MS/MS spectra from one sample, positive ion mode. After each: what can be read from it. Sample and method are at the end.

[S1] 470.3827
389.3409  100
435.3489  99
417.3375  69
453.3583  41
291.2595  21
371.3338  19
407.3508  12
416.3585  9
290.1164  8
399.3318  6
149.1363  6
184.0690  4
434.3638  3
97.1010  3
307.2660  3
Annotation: Fragments: 435.3489 C27H47O4+, 417.3375 C27H45O3+, 389.3409 C26H45O2+. Composition C27H52NO5+; not identified further. Confidence 0.94. RT = 71 s

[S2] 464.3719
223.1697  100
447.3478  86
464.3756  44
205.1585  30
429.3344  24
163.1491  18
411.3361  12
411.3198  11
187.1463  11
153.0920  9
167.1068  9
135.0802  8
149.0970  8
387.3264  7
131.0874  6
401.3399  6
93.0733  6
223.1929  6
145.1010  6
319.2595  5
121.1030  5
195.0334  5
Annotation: Fragment formulas: 447.3478 C28H47O4+, 223.1697 C14H23O2+, 205.1585 C14H21O+, 163.1491 C12H19+. Tentative composition C28H50NO4+. Confidence 0.81. RT = 104 s

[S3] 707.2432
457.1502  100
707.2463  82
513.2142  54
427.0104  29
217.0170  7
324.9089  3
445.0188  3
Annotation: Level 4: C26H48N2O16PS+. RT = 117 s

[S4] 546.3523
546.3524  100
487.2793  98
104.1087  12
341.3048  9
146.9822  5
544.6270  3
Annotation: Losses: C3H9N (trimethylamine) to 487.2793. Lipid LPC 18:0 (C26H54NO7P, [M+Na]+), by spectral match. RT = 147 s

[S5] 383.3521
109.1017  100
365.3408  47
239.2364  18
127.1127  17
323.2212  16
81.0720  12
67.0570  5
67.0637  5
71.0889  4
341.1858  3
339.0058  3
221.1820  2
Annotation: Main product ions: 365.3408 C24H45O2+, 239.2364 C16H31O+, 127.1127 C8H15O+, 109.1017 C8H13+. Composition C24H47O3+; not identified further. Confidence 1.00. RT = 219 s

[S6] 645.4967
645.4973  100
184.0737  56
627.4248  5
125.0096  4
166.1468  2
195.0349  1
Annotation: [M+H]+ of SM 30:2;O2, C35H69N2O6P (rule-based lipid annotation). RT = 223 s

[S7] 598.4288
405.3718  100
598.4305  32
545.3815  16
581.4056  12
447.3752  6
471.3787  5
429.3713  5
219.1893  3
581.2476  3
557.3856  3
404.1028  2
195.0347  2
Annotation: Fragment formulas: 581.4056 C32H54N4NaO4+, 447.3752 C31H47N2+. Formula only (level 4): C32H57N5O4, [M+Na]+. RT = 235 s

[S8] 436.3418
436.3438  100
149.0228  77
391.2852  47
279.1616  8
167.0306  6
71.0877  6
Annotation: Assigned ions: 391.2852 C24H39O4+, 149.0228 C8H5O3+. Likely formula C26H42O4 ([M+NH4]+, ion C26H46NO4+). Class: Benzene and substituted derivatives. Confidence 0.94. RT = 244 s

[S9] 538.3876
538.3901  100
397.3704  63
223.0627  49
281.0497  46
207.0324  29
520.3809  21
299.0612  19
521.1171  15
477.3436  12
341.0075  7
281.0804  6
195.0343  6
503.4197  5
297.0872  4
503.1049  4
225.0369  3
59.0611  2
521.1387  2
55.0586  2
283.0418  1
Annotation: Fragments are those of a lysophosphatidylethanolamine. Mass fits LPE 22:0, C27H56NO7P, as [M+H]+. The spectrum gives chain length, not branching or attachment site. RT = 260 s

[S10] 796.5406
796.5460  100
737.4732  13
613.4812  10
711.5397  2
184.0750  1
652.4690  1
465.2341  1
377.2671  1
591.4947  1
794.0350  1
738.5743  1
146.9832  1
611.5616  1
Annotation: Assigned ions: 737.4732 C39H71NaO9P+, 377.2671 C21H38NaO4+. Lipid PC 34:2;O (C42H80NO9P, [M+Na]+); chains and positions are not fixed. Confidence 0.95. RT = 331 s

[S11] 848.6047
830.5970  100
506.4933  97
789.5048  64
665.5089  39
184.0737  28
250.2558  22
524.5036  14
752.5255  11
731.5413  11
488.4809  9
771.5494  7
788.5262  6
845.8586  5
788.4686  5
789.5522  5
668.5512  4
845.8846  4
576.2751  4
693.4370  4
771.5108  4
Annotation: Fragment formulas: 830.5970 C45H84NO12+, 524.5036 C33H66NO3+, 506.4933 C33H64NO2+. Likely formula C45H85NO13 ([M+H]+, ion C45H86NO13+). Class: Sphingolipids. Confidence 0.98. RT = 334 s

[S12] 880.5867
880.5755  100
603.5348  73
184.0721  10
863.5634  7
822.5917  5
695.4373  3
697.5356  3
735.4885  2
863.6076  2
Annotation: Assigned ions: 863.5634 C45H84O13P+, 603.5348 C39H71O4+. Lipid: PI 36:2 (C45H83O13P, [M+NH4]+). Sum composition; the individual chains are not resolved. RT = 359 s

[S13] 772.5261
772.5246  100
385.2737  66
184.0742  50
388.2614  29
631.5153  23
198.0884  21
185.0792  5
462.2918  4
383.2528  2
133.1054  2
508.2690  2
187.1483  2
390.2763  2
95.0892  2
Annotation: Assigned ions: 388.2614 C20H39NO4P+, 184.0742 C5H15NO4P+. Composition C45H75NO7P+; not identified further. Class: Glycerophospholipids. Confidence 0.99. RT = 376 s

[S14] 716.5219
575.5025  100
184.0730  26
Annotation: Assigned ions: 575.5025 C37H67O4+, 184.0730 C5H15NO4P+. Composition C39H75NO8P+; not identified further. Confidence 0.99. RT = 384 s

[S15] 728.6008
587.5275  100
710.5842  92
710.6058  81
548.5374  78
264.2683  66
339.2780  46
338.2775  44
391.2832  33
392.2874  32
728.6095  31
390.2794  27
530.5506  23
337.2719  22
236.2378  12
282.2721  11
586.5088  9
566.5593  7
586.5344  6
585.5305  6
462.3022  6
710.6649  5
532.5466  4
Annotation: Fragments: 587.5275 C35H71O6+, 532.5466 C36H70NO+, 391.2832 C24H39O4+, 390.2794 C27H36NO+, 264.2683 C18H34N+, 236.2378 C16H30N+. Head-group and chain ions give hexosylceramide: HexCer 18:1;O2/18:0, C42H81NO8, [M+H]+. Double-bond positions are not determined. RT = 407 s

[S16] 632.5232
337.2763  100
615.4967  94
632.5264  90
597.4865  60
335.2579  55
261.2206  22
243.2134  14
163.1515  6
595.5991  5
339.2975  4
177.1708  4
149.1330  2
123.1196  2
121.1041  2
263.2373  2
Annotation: Composition C39H70NO5+; not identified further. Class: Glycerolipids. Confidence 1.00. RT = 417 s

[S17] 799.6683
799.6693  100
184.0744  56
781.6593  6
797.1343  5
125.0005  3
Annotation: [M+H]+ of SM 41:2;O2, C46H91N2O6P (rule-based lipid annotation). RT = 453 s

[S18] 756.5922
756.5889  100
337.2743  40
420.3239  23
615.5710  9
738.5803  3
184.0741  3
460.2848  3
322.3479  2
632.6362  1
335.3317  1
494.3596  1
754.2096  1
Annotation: Assigned ions: 615.5710 C41H75O3+, 420.3239 C22H47NO4P+, 337.2743 C21H37O3+. Composition C43H83NO7P+; not identified further. Class: Glycerophospholipids. Confidence 1.00. RT = 473 s

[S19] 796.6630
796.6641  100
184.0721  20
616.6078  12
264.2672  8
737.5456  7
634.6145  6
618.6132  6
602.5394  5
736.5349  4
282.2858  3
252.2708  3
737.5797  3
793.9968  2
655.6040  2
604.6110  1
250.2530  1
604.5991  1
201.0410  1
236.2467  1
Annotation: Fragments: 655.6040 C44H79O3+, 634.6145 C41H80NO3+, 602.5394 C35H72NO6+. Fragments are those of a hexosylceramide. Mass fits HexCer 18:1;O2/23:1, C47H89NO8, as [M+H]+. RT = 480 s

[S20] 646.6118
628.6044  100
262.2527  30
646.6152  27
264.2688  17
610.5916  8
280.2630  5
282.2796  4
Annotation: Main product ions: 628.6044 C42H78NO2+, 610.5916 C42H76NO+, 280.2630 C18H34NO+, 264.2688 C18H34N+, 262.2527 C18H32N+. Composition C42H80NO3+; not identified further. Class: Sphingolipids. Confidence 0.99. RT = 488 s

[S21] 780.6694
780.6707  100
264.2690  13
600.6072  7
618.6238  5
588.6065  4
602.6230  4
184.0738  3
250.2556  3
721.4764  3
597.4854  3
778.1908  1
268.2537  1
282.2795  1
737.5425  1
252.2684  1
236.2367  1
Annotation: Peaks explained: 600.6072 C41H78NO+, 588.6065 C40H78NO+, 264.2690 C18H34N+. Likely formula C47H91NO8 ([M+H-H2O]+, ion C47H90NO7+). Confidence 0.96. RT = 490 s

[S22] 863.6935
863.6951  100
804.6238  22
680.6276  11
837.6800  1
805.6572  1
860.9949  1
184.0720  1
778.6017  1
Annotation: Fragment formulas: 837.6800 C47H95N2NaO6P+, 804.6238 C46H88NNaO6P+. Likely formula C49H97N2O6P ([M+Na]+, ion C49H97N2NaO6P+). Class: Sphingolipids. Confidence 0.95. RT = 491 s

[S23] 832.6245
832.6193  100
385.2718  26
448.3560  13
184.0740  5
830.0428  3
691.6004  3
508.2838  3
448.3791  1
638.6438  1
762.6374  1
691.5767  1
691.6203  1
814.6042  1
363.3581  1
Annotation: Composition C49H87NO7P+; not identified further. Confidence 0.98. RT = 493 s

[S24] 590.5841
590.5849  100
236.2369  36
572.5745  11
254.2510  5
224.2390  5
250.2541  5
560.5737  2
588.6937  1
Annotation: Main product ions: 250.2541 C17H32N+, 236.2369 C16H30N+, 224.2390 C15H30N+. Lipid Cer 39:1;O2 (C39H77NO3, [M+H-H2O]+); chains and positions are not fixed. Confidence 0.97. RT = 497 s

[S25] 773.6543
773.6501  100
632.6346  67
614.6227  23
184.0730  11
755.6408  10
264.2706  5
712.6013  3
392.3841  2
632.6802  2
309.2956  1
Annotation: Assigned ions: 632.6346 C42H82NO2+, 614.6227 C42H80NO+, 184.0730 C5H15NO4P+. Composition C44H90N2O6P+; not identified further. Class: Organic phosphoric acids and derivatives. Confidence 1.00. RT = 498 s

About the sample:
Source: Homo sapiens
Run details: method: QTOF positive mode; material: plasma
Project: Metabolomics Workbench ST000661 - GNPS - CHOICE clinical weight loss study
